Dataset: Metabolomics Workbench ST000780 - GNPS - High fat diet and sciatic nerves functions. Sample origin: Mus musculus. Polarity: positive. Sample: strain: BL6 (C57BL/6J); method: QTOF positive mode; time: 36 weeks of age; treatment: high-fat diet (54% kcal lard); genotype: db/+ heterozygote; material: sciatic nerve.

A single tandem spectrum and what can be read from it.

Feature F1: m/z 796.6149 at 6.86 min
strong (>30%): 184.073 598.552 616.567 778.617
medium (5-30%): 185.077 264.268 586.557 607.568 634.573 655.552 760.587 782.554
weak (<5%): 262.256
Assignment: Unassigned.
